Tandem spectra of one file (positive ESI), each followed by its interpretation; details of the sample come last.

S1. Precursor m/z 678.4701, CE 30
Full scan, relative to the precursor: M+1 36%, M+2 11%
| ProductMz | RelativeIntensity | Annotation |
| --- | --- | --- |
| 86.097 | 731 | C5H12N+ |
| 92.105 | 271 |  |
| 125.000 | 227 |  |
| 184.073 | 10000 | C5H15NO4P+ |
| 297.794 | 250 |  |
| 490.400 | 276 |  |
| 495.031 | 228 |  |
| 576.340 | 232 |  |
| 604.873 | 244 |  |
Best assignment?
Ion formula C35H69NO9P+; adduct and structure open. Class: Glycerophospholipids. It comes off at 2.1 min.

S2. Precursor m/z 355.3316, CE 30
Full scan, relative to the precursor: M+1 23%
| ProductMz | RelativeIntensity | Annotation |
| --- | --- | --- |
| 57.071 | 453 | C4H9+ |
| 59.061 | 942 | C2H7N2+ |
| 71.061 | 10000 | C3H7N2+ |
| 71.086 | 740 | C5H11+ |
| 72.045 | 6309 | C3H6NO+ |
| 89.071 | 5352 | C3H9N2O+ |
| 92.102 | 1045 |  |
| 97.101 | 668 | C7H13+ |
| 103.076 | 568 | C5H11O2+ |
| 156.056 | 509 |  |
| 310.310 | 2942 |  |
Best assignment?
Likely formula C21H42N2O2 ([M+H]+, ion C21H43N2O2+). It comes off at 2.2 min.

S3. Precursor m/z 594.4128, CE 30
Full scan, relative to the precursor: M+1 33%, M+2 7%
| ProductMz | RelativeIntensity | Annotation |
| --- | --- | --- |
| 71.086 | 200 |  |
| 86.097 | 698 | C5H12N+ |
| 125.000 | 353 |  |
| 184.073 | 10000 | C5H15NO4P+ |
What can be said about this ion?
Likely formula C30H60NO8P ([M+H]+, ion C30H61NO8P+). Class: Glycerophospholipids. It comes off at 2.2 min.

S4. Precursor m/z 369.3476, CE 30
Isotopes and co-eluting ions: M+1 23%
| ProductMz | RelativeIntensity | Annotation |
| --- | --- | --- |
| 59.061 | 1154 | C2H7N2+ |
| 85.052 | 1048 |  |
| 85.077 | 3503 | C4H9N2+ |
| 86.061 | 10000 | C4H8NO+ |
| 92.100 | 1792 |  |
| 92.106 | 1750 |  |
| 103.087 | 5342 | C4H11N2O+ |
| 130.959 | 1294 |  |
| 181.901 | 1015 |  |
| 310.310 | 2039 |  |
| 346.081 | 1202 |  |
| 369.351 | 1193 | precursor |
Best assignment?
Likely formula C22H44N2O2 ([M+H]+, ion C22H45N2O2+). It comes off at 2.2 min.
Chance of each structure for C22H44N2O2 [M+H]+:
17% CCCCCCCCCCCCCCCCCC(=O)NCCNC(C)=O (in silico)
83% something else

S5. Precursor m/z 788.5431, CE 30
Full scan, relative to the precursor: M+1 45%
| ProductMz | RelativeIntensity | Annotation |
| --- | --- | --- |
| 92.104 | 1281 |  |
| 171.156 | 568 |  |
| 184.073 | 10000 | C5H15NO4P+ |
| 298.248 | 629 |  |
| 657.775 | 691 |  |
| 780.199 | 706 |  |
Identity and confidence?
Ion formula C42H79NO10P+; adduct and structure open. Class: Glycerophospholipids. It comes off at 2.4 min.

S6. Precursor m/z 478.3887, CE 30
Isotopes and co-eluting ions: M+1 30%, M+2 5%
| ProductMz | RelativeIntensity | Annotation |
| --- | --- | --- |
| 88.113 | 10000 | C5H14N+ |
| 135.080 | 577 | C9H11O+ |
| 209.117 | 1310 | C12H17O3+ |
| 251.164 | 293 |  |
Identity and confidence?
Ion formula C29H52NO4+; adduct and structure open. Class: Steroids and steroid derivatives. It comes off at 2.4 min.

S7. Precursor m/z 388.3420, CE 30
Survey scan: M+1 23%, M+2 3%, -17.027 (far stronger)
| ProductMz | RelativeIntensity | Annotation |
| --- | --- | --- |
| 57.071 | 1859 | C4H9+ |
| 71.086 | 2295 | C5H11+ |
| 92.104 | 4077 |  |
| 101.060 | 1683 | C5H9O2+ |
| 111.044 | 3718 | C6H7O2+ |
| 126.849 | 1493 |  |
| 129.055 | 10000 | C6H9O3+ |
| 132.944 | 1443 |  |
| 147.065 | 5601 | C6H11O4+ |
| 153.822 | 1215 |  |
Which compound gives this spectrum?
[M+NH4]+ of C22H42O4: Di(2-ethylhexyl) adipate, CCCCC(CC)COC(=O)CCCCC(=O)OCC(CC)CCCC. Class: Fatty Acyls. It comes off at 2.5 min.
Chance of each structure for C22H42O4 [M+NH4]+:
90% Di(2-ethylhexyl) adipate, CCCCC(CC)COC(=O)CCCCC(=O)OCC(CC)CCCC
10% something else

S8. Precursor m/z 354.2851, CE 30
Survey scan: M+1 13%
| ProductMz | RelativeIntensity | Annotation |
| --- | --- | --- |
| 59.050 | 1100 | C3H7O+ |
| 77.996 | 953 |  |
| 87.045 | 1231 | C4H7O2+ |
| 92.102 | 961 |  |
| 97.923 | 933 |  |
| 103.076 | 10000 | C5H11O2+ |
| 216.088 | 953 |  |
Annotation?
Likely formula C17H36O6 ([M+NH4]+, ion C17H40NO6+). Class: Organooxygen compounds. It comes off at 2.5 min.
Chance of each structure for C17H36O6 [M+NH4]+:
26% CCCCOCCOCCOCOCCOCCOCCCC
74% something else

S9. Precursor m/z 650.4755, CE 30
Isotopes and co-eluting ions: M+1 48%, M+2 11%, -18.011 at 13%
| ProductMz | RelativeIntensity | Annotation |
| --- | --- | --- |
| 86.097 | 756 | C5H12N+ |
| 125.000 | 410 | C2H6O4P+ |
| 184.073 | 10000 | C5H15NO4P+ |
| 334.897 | 344 |  |
What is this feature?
Ion formula C34H69NO8P+; adduct and structure open. It comes off at 2.5 min.

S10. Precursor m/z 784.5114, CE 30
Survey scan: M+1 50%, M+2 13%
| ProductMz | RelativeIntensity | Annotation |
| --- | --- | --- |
| 57.071 | 5342 | C4H9+ |
| 67.055 | 3049 | C5H7+ |
| 69.071 | 2961 | C5H9+ |
| 71.086 | 3933 | C5H11+ |
| 74.003 | 1127 |  |
| 79.055 | 1887 | C6H7+ |
| 81.070 | 3650 | C6H9+ |
| 85.102 | 2134 | C6H13+ |
| 91.055 | 2690 | C7H7+ |
| 92.104 | 2637 |  |
| 93.071 | 2153 | C7H9+ |
| 95.086 | 5273 | C7H11+ |
| 97.101 | 1313 | C7H13+ |
| 105.070 | 1331 | C8H9+ |
| 109.102 | 1544 | C8H13+ |
| 117.070 | 1357 | C9H9+ |
| 119.086 | 2206 | C9H11+ |
| 123.117 | 1749 | C9H15+ |
| 131.085 | 1569 | C10H11+ |
| 184.073 | 9399 |  |
| 203.179 | 1891 |  |
| 313.273 | 10000 |  |
| 599.503 | 8369 | C39H67O4+ |
| 775.448 | 1621 |  |
| 776.631 | 1294 |  |
What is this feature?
[M+H]+ of PS 36:4, C42H74NO10P (rule-based lipid annotation). It comes off at 2.7 min.

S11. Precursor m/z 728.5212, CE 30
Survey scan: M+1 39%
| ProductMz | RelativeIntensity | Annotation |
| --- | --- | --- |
| 86.097 | 1064 | C5H12N+ |
| 92.102 | 4524 |  |
| 110.904 | 928 |  |
| 167.182 | 1102 |  |
| 184.074 | 10000 | C5H15NO4P+ |
| 185.956 | 1107 |  |
| 220.141 | 1028 |  |
| 278.330 | 1107 |  |
| 339.372 | 1105 |  |
Identity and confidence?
[M+H]+ of PC 32:3, C40H74NO8P (rule-based lipid annotation). Only the total of carbons and double bonds is known. It comes off at 2.7 min.

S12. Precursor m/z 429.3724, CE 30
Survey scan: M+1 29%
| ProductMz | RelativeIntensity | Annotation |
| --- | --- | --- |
| 57.071 | 1410 | C4H9+ |
| 59.061 | 239 |  |
| 69.071 | 309 |  |
| 71.086 | 1417 | C5H11+ |
| 81.070 | 423 | C6H9+ |
| 83.086 | 320 |  |
| 85.102 | 739 | C6H13+ |
| 92.102 | 267 |  |
| 95.086 | 542 | C7H11+ |
| 109.102 | 295 |  |
| 139.075 | 288 |  |
| 149.096 | 884 | C10H13O+ |
| 163.112 | 1864 | C11H15O+ |
| 165.091 | 10000 | C10H13O2+ |
| 173.133 | 238 |  |
| 175.112 | 550 | C12H15O+ |
| 177.091 | 1019 | C11H13O2+ |
| 179.107 | 232 |  |
| 187.112 | 336 |  |
| 189.127 | 284 |  |
| 191.107 | 1226 | C12H15O2+ |
| 201.128 | 518 | C14H17O+ |
| 205.122 | 1365 | C13H17O2+ |
| 215.143 | 228 |  |
| 219.138 | 835 | C14H19O2+ |
| 233.154 | 436 | C15H21O2+ |
| 261.186 | 206 |  |
| 275.200 | 282 |  |
| 303.232 | 229 |  |
| 401.341 | 341 |  |
| 411.361 | 220 |  |
| 429.372 | 2351 | precursor |
What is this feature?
Ion formula C29H49O2+; adduct and structure open. Class: Prenol lipids. It comes off at 2.7 min.

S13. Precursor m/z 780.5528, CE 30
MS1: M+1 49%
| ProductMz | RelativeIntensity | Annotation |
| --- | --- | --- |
| 60.082 | 222 |  |
| 86.097 | 916 | C5H12N+ |
| 92.103 | 465 |  |
| 125.000 | 367 |  |
| 184.073 | 10000 | C5H15NO4P+ |
What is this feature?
phosphatidylcholine; PC 36:5; C44H78NO8P; [M+H]+. Sum composition; the individual chains are not resolved. It comes off at 2.8 min.

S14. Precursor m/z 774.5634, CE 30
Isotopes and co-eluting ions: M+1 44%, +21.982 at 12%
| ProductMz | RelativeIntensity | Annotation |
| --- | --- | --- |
| 60.082 | 261 |  |
| 86.097 | 960 | C5H12N+ |
| 92.101 | 414 |  |
| 92.106 | 315 |  |
| 97.953 | 247 |  |
| 122.060 | 244 |  |
| 124.161 | 244 |  |
| 184.073 | 10000 | C5H15NO4P+ |
| 195.971 | 295 |  |
| 284.099 | 225 |  |
| 454.529 | 265 |  |
What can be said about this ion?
Ion formula C42H81NO9P+; adduct and structure open. It comes off at 2.8 min.

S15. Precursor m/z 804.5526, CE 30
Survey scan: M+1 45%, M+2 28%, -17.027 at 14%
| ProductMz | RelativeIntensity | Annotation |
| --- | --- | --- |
| 59.061 | 339 |  |
| 86.097 | 919 | C5H12N+ |
| 92.101 | 989 |  |
| 92.107 | 470 |  |
| 125.000 | 484 | C2H6O4P+ |
| 138.125 | 309 |  |
| 184.073 | 10000 | C5H15NO4P+ |
| 297.058 | 393 |  |
What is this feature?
Fragments are those of a phosphatidylcholine. Mass fits PC 38:7, C46H78NO8P, as [M+H]+. It comes off at 2.8 min.

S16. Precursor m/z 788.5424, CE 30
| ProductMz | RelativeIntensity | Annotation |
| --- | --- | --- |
| 57.071 | 846 | C4H9+ |
| 67.055 | 808 | C5H7+ |
| 69.070 | 415 | C5H9+ |
| 71.086 | 912 | C5H11+ |
| 75.010 | 309 |  |
| 81.071 | 1149 | C6H9+ |
| 83.086 | 529 | C6H11+ |
| 86.097 | 869 | C5H12N+ |
| 95.086 | 1176 | C7H11+ |
| 97.101 | 693 | C7H13+ |
| 109.102 | 701 | C8H13+ |
| 121.101 | 432 | C9H13+ |
| 123.117 | 446 | C9H15+ |
| 135.117 | 381 |  |
| 184.073 | 10000 | C5H15NO4P+ |
| 603.534 | 3853 |  |
Annotation?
Likely formula C42H78NO10P ([M+H]+, ion C42H79NO10P+). Class: Glycerophospholipids. It comes off at 2.8 min.

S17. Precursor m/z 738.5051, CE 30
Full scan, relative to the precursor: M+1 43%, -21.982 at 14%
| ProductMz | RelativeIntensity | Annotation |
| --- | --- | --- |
| 58.050 | 1614 |  |
| 59.061 | 9141 |  |
| 67.055 | 2183 | C5H7+ |
| 70.924 | 1555 |  |
| 81.071 | 2542 | C6H9+ |
| 92.102 | 10000 |  |
| 95.086 | 2308 | C7H11+ |
| 103.098 | 2162 |  |
| 109.102 | 2258 | C8H13+ |
| 196.180 | 1786 |  |
| 208.775 | 1788 |  |
| 446.884 | 2021 |  |
| 580.384 | 2568 |  |
| 597.487 | 9492 |  |
| 697.294 | 2205 |  |
Annotation?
phosphatidylethanolamine; PE 36:5; C41H72NO8P; [M+H]+. It comes off at 2.8 min.

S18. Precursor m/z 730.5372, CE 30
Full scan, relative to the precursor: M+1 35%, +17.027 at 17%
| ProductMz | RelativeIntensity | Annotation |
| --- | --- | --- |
| 66.078 | 1191 |  |
| 92.101 | 4617 |  |
| 137.044 | 1387 |  |
| 184.073 | 10000 | C5H15NO4P+ |
| 200.045 | 1537 |  |
| 260.211 | 1394 |  |
| 296.755 | 1433 |  |
| 524.081 | 1677 |  |
Which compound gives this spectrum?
phosphatidylcholine; PC 32:2; C40H76NO8P; [M+H]+. It comes off at 2.8 min.

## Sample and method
Sample origin: Homo sapiens
MS platform: Thermo Q Exactive Orbitrap
Method: lipidomics, positive mode
Extract: MeOH:MeCN:H2O (5:3:2)
Material: cultured CD34+-derived reticulocytes
Project: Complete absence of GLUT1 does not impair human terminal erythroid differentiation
